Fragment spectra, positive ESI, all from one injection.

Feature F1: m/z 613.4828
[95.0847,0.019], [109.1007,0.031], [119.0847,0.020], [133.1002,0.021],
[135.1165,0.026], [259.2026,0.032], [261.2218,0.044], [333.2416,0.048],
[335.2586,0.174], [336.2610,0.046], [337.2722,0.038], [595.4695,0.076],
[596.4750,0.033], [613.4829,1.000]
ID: C39H65O5+; most likely C39H64O5 as [M+H]+. No structure assigned. Class: Glycerolipids. Estimated probability 0.93. Retention time: 11.2 min.
Peaks: 95.0847 C7H11+; 109.1007 C8H13+; 119.0847 C9H11+; 133.1002 C10H13+; 135.1165 C10H15+; 261.2218 C18H29O+; 333.2416 C21H33O3+; 335.2586 C21H35O3+; 337.2722 C21H37O3+; 595.4695 C39H63O4+ (H2O lost); 613.4829 precursor

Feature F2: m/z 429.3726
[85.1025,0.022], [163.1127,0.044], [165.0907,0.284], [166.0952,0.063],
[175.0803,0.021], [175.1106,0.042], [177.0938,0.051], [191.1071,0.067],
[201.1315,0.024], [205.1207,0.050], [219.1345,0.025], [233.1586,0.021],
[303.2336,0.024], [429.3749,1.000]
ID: Ion formula C29H49O2+; adduct and structure open. Estimated probability 0.98. Retention time: 12.6 min.
Peaks: 85.1025 C6H13+; 163.1127 C11H15O+; 165.0907 C10H13O2+; 175.1106 C12H15O+; 191.1071 C12H15O2+; 205.1207 C13H17O2+; 303.2336 C20H31O2+; 429.3749 precursor

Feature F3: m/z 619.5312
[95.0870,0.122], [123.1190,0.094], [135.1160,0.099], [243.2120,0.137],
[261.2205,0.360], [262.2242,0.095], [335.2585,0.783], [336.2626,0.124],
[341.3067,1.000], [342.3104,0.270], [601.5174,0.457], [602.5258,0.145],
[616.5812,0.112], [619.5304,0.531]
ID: Ion formula C39H71O5+; adduct and structure open. Class: Glycerolipids. Estimated probability 1.00. Retention time: 12.9 min.
Peaks: 135.1160 C10H15+; 243.2120 C18H27+; 261.2205 C18H29O+; 335.2585 C21H35O3+; 341.3067 C21H41O3+; 601.5174 C39H69O4+ (H2O lost); 619.5304 precursor

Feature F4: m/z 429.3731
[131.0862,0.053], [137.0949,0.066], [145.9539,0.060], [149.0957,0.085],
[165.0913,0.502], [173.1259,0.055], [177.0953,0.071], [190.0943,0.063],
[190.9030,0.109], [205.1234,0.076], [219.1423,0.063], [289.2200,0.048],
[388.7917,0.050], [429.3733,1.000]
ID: Ion formula C29H49O2+; adduct and structure open. Estimated probability 0.96. Retention time: 13.4 min.
Peaks: 131.0862 C10H11+; 137.0949 C9H13O+; 149.0957 C10H13O+; 165.0913 C10H13O2+; 205.1234 C13H17O2+; 429.3733 precursor

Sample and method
Species: Citrus sinensis
MS platform: maXis 4G
Preparation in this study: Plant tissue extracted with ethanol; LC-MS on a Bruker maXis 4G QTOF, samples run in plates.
Material: Leaf
Strain: Hamlin
Genotype: rootstock: Swingle
Hlb disease rating: 3
Project: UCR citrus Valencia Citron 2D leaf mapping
